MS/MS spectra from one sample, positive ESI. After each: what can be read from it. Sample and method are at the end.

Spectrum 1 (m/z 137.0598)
53.039:12[C4H5+ (C4H4O2 lost)] 55.019:11[C3H3O+ (C5H6O lost)] 55.055:23[C4H7+ (C4H2O2 lost)] 65.039:11[C5H5+ (C3H4O2 lost)] 67.055:63[C5H7+ (C3H2O2 lost)] 69.071:26 79.055:65[C6H7+ (C2H2O2 lost)] 81.034:18[C5H5O+ (C3H4O lost)] 81.070:100[C6H9+ (C2O2 lost)] 82.074:12 83.050:22[C5H7O+ (C3H2O lost)] 91.055:84[C7H7+ (CH2O2 lost)] 93.070:65[C7H9+ (CO2 lost)] 95.050:19[C6H7O+ (C2H2O lost)] 95.086:72 97.065:26 107.086:16 109.065:30[C7H9O+ (CO lost)] 110.060:13 121.029:15[C7H5O2+ (CH4 lost)] 121.065:11 137.060:28[C8H9O2+ (precursor)]
Annotation?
Composition C8H9O2+; not identified further. tR 0.2 min.

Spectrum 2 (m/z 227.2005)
55.055:50[C4H7+] 57.034:5[C3H5O+] 57.071:51[C4H9+] 67.055:35[C5H7+] 69.070:100[C5H9+] 71.050:13[C4H7O+] 71.086:27[C5H11+] 79.055:16[C6H7+] 81.070:35[C6H9+] 83.050:5[C5H7O+] 83.086:54[C6H11+] 85.102:13[C6H13+] 93.070:12[C7H9+] 95.086:33[C7H11+] 97.102:36[C7H13+] 107.086:13[C8H11+] 109.101:21[C8H13+] 111.117:17[C8H15+] 121.101:5[C9H13+] 135.117:5 191.179:5 227.201:10[C14H27O2+ (precursor)]
Which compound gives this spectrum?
Composition C14H27O2+; not identified further. tR 0.2 min.

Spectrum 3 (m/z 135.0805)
53.039:11[C4H5+ (C5H6O lost)] 55.019:11[C3H3O+ (C6H8 lost)] 67.055:22[C5H7+ (C4H4O lost)] 79.055:91[C6H7+ (C3H4O lost)] 80.050:6 81.034:10[C5H5O+ (C4H6 lost)] 81.070:42[C6H9+ (C3H2O lost)] 91.055:100[C7H7+ (C2H4O lost)] 93.070:40[C7H9+ (C2H2O lost)] 95.050:14[C6H7O+ (C3H4 lost)] 95.086:33 105.070:29[C8H9+ (CH2O lost)] 106.066:6 107.049:36[C7H7O+ (C2H4 lost)] 107.086:46[C8H11+ (CO lost)] 108.045:6 109.065:25[C7H9O+ (C2H2 lost)] 115.054:5 119.049:5[C8H7O+ (CH4 lost)] 119.086:9 133.101:5 135.081:20[C9H11O+ (precursor)]
What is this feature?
Composition C9H11O+; not identified further. tR 0.2 min.
Ranked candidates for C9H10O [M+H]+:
Cinnamic alcohol, OCC=Cc1ccccc1 (12%)
2-penta-1,3-dienylfuran, CC=CC=Cc1ccco1 (4%)
Chavicol, C=CCc1ccc(O)cc1 (4%)
not listed (80%)

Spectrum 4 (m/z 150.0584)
56.050:40[C3H6N+ (C2H6O2S lost)] 61.011:19[C2H5S+ (C3H7NO2 lost)] 68.983:5 82.014:6 84.045:100[C4H6NO+ (CH6OS lost)] 85.048:18 85.085:5 87.027:4[C4H7S+ (CH5NO2 lost)] 102.055:30[C4H8NO2+ (CH4S lost)] 104.053:27[C4H10NS+ (CH2O2 lost)] 110.009:6 128.019:8 130.050:14 131.054:5 133.032:17[C5H9O2S+ (NH3 lost)]
Best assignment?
Composition C5H12NO2S+; not identified further. Likely class: Carboxylic acids and derivatives. tR 0.3 min.

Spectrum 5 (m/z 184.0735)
56.943:10 60.081:13[C3H10N+] 71.074:6 72.938:13 86.097:63[C5H12N+ (H3PO4 lost)] 91.055:16 95.050:6 97.969:6 98.985:7[H4O4P+ (C5H11N lost)] 113.964:27 114.956:7 116.972:6 119.049:20 123.044:23 125.000:52[C2H6O4P+ (C3H9N lost)] 136.076:53 137.079:8 141.959:12 147.044:10 156.975:7 165.055:20 184.073:100[C5H15NO4P+ (precursor)]
Best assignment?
Composition C5H15NO4P+; not identified further. tR 0.3 min.

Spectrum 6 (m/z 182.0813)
56.943:9 60.082:5 72.938:11 86.097:28 91.055:25[C7H7+ (C2H5NO3 lost)] 95.050:10[C6H7O+ (C3H5NO2 lost)] 97.969:7 113.964:31 119.049:36[C8H7O+ (CH5NO2 lost)] 123.044:45[C7H7O2+ (C2H5NO lost)] 125.000:19 136.076:100[C8H10NO+ (CH2O2 lost)] 137.079:10 141.959:14 147.044:18[C9H7O2+ (H2O + NH3 lost)] 159.013:8 165.055:44[C9H9O3+ (NH3 lost)] 182.081:6[C9H12NO3+ (precursor)]
Which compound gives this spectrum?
Level 3: C9H11NO3 | [M+H]+ | Tyrosine or isomer | NC(Cc1ccc(O)cc1)C(=O)O. Compound class: Carboxylic acids and derivatives. tR 0.3 min.

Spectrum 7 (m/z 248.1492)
60.082:11[C3H10N+] 85.029:100[C4H5O2+] 86.032:5 103.039:10[C4H7O3+] 118.086:99[C5H12NO2+] 132.077:6 189.076:6[C8H13O5+ (C3H9N lost)] 248.149:53[C11H22NO5+ (precursor)]
What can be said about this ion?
Level 3: CAR 4:0;O | C11H21NO5 | [M+H]+. The places of the oxygens and of any double bond are not determined. tR 0.3 min.

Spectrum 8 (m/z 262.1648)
59.050:5[C3H7O+] 60.081:11[C3H10N+] 69.034:5[C4H5O+] 81.034:8[C5H5O+] 85.029:100[C4H5O2+] 86.032:4 86.097:4[C5H12N+] 90.055:13[C3H8NO2+] 98.984:30 109.029:12[C6H5O2+] 127.039:8[C6H7O3+] 132.077:45 145.049:6[C6H9O4+] 164.930:9 181.979:11 199.990:4 238.935:5 246.133:5 262.165:34[C12H24NO5+ (precursor)]
What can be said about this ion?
[M+H]+ of CAR 5:0;O, C12H23NO5 (rule-based lipid annotation). Only the carbons, unsaturation and extra oxygens of the chain are known. tR 0.4 min.

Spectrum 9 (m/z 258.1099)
57.071:5[C4H9+] 60.081:8[C3H10N+] 70.066:8[C4H8N+] 84.081:6[C5H10N+] 86.097:31[C5H12N+] 88.040:5[C3H6NO2+] 95.086:4[C7H11+] 98.985:15[H4O4P+] 104.107:100[C5H14NO+] 105.111:4 125.000:19[C2H6O4P+] 132.102:8[C6H14NO2+] 136.930:5 154.942:6 184.073:8[C5H15NO4P+ (C3H6O2 lost)] 187.916:4 234.951:5 236.940:13 238.929:10 240.054:7 256.263:18 258.110:28[C8H21NO6P+ (precursor)]
Annotation?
Composition C8H21NO6P+; not identified further. Likely class: Glycerophospholipids. tR 0.5 min.

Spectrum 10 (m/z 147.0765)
72.081:4 84.045:100[C4H6NO+ (CH5NO2 lost)] 84.081:30 102.055:17[C4H8NO2+ (CH3NO lost)] 130.050:36[C5H8NO3+ (NH3 lost)] 130.086:7
Best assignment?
Neutral formula C5H10N2O3 ([M+H]+); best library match Glutamine, SMILES N=C(O)CCC(N)C(=O)O. tR 0.5 min.

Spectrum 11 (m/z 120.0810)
58.066:5 59.074:4 72.081:4 74.061:2 91.055:4[C7H7+ (CH3N lost)] 93.070:9[C7H9+ (HCN lost)] 103.055:36[C8H7+ (NH3 lost)] 104.058:4 118.086:24 120.081:100[C8H10N+ (precursor)]
What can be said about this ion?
Composition C8H10N+; not identified further. tR 0.5 min.

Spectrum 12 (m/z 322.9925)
67.019:9[C4H3O+] 81.034:22[C5H5O+] 84.081:7 98.985:43[H4O4P+] 99.044:6[C5H7O2+] 109.029:97[C6H5O2+] 110.032:6 112.051:11 126.022:7 127.039:100[C6H7O3+] 128.043:7 207.005:56 225.015:5 304.983:8[C6H11O10P2+ (H2O lost)] 322.993:20[C6H13O11P2+ (precursor)]
Best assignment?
Composition C6H13O11P2+; not identified further. Likely class: Organooxygen compounds. tR 0.5 min.
Ranked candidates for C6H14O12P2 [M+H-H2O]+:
Fosfructose, O=P(O)(O)OCC1OC(O)(COP(=O)(O)O)C(O)C1O (30%)
1,6-di-O-phosphono-fructose, O=C(COP(=O)(O)O)C(O)C(O)C(O)COP(=O)(O)O (7%)
not listed (63%)

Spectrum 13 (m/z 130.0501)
78.998:7 84.045:38[C4H6NO+ (CH2O2 lost)] 84.081:12 86.097:31 87.056:4 89.940:5 90.055:100 97.008:10 113.964:6 122.019:4 130.050:7[C5H8NO3+ (precursor)]
Identity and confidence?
Composition C5H8NO3+; not identified further. tR 0.6 min.
Ranked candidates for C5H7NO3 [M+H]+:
Pyroglutamic acid, O=C1CCC(C(=O)O)N1 (13%)
not listed (87%)

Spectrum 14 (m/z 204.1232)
60.081:14[C3H10N+] 84.081:5[C5H10N+] 85.029:100[C4H5O2+] 86.032:5 112.112:19[C7H14N+ (C2H4O4 lost)] 118.065:22[C8H8N+ (CH10O4 lost)] 129.139:14 132.081:6[C9H10N+ (H8O4 lost)] 144.081:13 145.049:10[C6H9O4+ (C3H9N lost)] 146.060:56 159.092:6 170.060:5 181.979:8 188.071:70 189.074:6 204.123:31[C9H18NO4+ (precursor)]
Which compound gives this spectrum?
Composition C9H18NO4+; not identified further. tR 0.6 min.

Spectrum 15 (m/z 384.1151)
70.066:4 70.081:13 81.034:10 81.070:5 84.081:6 86.097:5 98.984:6 104.107:10 109.029:5 136.062:20 142.948:6 148.062:5 162.077:41 184.073:13 188.057:15 192.051:18 206.067:5 234.061:16[C8H12NO7+] 252.072:100 253.074:5 332.855:5 384.114:35[C14H18N5O8+ (precursor)]
Identity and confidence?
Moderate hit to S-N6-succinyladenosine, OCC1OC(n2cnc3c(NC(CC(=O)O)C(=O)O)ncnc32)C(O)C1O; C14H17N5O8 as [M+H]+. The formula is firmer than the structure. Class: Nucleosides, nucleotides, and analogues / Purine nucleosides. tR 0.6 min.

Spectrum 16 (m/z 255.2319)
55.055:73[C4H7+] 55.935:27 57.071:100[C4H9+] 67.055:48[C5H7+] 69.071:93[C5H9+] 71.086:41[C5H11+] 79.055:37[C6H7+] 81.070:86[C6H9+] 83.086:72[C6H11+] 84.960:73 93.070:45[C7H9+] 95.086:77[C7H11+] 97.065:30[C6H9O+] 97.102:49[C7H13+] 109.101:44[C8H13+] 121.101:37[C9H13+] 170.914:27 200.919:28 213.922:52 219.210:34 236.940:29 255.232:31[C16H31O2+ (precursor)]
Which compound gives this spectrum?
Composition C16H31O2+; not identified further. tR 0.8 min.

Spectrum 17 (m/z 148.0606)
56.050:7[C3H6N+ (C2H4O4 lost)] 72.081:9 84.045:100[C4H6NO+ (CH2O2 + H2O lost)] 84.081:34 85.048:6 91.055:8 102.055:14[C4H8NO2+ (CH2O2 lost)] 118.065:6 121.029:8 124.015:8 130.050:32[C5H8NO3+ (H2O lost)] 130.086:8 146.060:4 148.060:4[C5H10NO4+ (precursor)]
Identity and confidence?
Best structure, with high confidence: glutamic acid, NC(CCC(=O)O)C(=O)O (C5H9NO4, [M+H]+). Likely class: Carboxylic acids and derivatives. tR 0.8 min.
Ranked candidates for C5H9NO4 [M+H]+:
glutamic acid, NC(CCC(=O)O)C(=O)O (92%)
not listed (8%)

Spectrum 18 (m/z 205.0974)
55.935:5 56.966:6 60.081:8 84.081:5 85.029:64 112.112:15 118.065:31[C8H8N+ (C3H5NO2 lost)] 128.951:5 129.139:11 132.081:8[C9H10N+ (C2H3NO2 lost)] 144.081:17[C10H10N+ (CH3NO2 lost)] 145.049:5 146.060:80[C9H8NO+ (C2H5NO lost)] 147.063:7 159.092:8[C10H11N2+ (CH2O2 lost)] 163.940:4 170.060:8[C11H8NO+ (H2O + NH3 lost)] 181.979:17 188.071:100[C11H10NO2+ (NH3 lost)] 189.074:12 194.944:6 199.990:10
What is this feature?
Formula C11H12N2O2, ion [M+H]+. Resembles Tryptophan (NC(Cc1c[nH]c2ccccc12)C(=O)O) but not peak for peak; possibly an isomer. The spectrum does not separate it from O=C(O)CNCc1c[nH]c2ccccc12. Class: Organoheterocyclic compounds > Indoles and derivatives. tR 1.1 min.

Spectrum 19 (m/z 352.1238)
60.045:19[C2H6NO+] 79.055:7 84.045:18[C4H6NO+] 97.029:18[C5H5O2+] 103.040:9[C4H7O3+] 112.039:10[C5H6NO2+] 121.029:63[C7H5O2+] 122.061:7[C7H8NO+] 123.044:10[C7H7O2+] 130.050:8[C5H8NO3+] 139.039:33[C7H7O3+] 150.055:9[C8H8NO2+] 151.039:26[C8H7O3+] 167.034:32[C8H7O4+] 178.051:8[C9H8NO3+] 179.034:24[C9H7O4+] 196.060:16 197.045:16 232.081:17 274.092:100[C11H16NO7+ (C2H6O3 lost)] 316.104:10[C13H18NO8+ (2 H2O lost)] 334.113:21[C13H20NO9+ (H2O lost)]
Identity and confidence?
Level 3: related to the [M+H]+ ion of Aceneuramic acid, CC(=O)NC(C(O)CC(=O)C(=O)O)C(O)C(O)C(O)CO, with +C2H2O (+42.0106 Da). (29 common, 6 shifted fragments) Ion C13H22NO10+, neutral C13H21NO10. The scaffold is a hypothesis. tR 1.2 min.

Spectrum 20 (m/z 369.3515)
57.070:13[C4H9+] 67.055:11[C5H7+] 69.071:24[C5H9+] 79.055:10[C6H7+] 81.070:47[C6H9+] 83.086:13[C6H11+] 84.960:10 93.070:10[C7H9+] 95.086:51[C7H11+] 105.070:26[C8H9+] 107.086:12[C8H11+] 109.101:29[C8H13+] 119.086:13[C9H11+] 123.117:9[C9H15+] 133.101:8[C10H13+] 135.117:24[C10H15+] 147.117:53[C11H15+] 149.131:11 161.133:33[C12H17+] 175.148:15[C13H19+] 327.818:9 369.352:100[C27H45+ (precursor)]
What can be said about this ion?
Composition C27H45+; not identified further. Likely class: Steroids and steroid derivatives. tR 1.6 min.

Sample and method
Organism: Mus musculus
Acquired on: Q Exactive
Method: C8 column, positive mode, Q Exactive
Latitude and longitude as deposited: 35.19 N, 97.44 W
Material: heart slices
Extract: methanol-water (1:1)
Project: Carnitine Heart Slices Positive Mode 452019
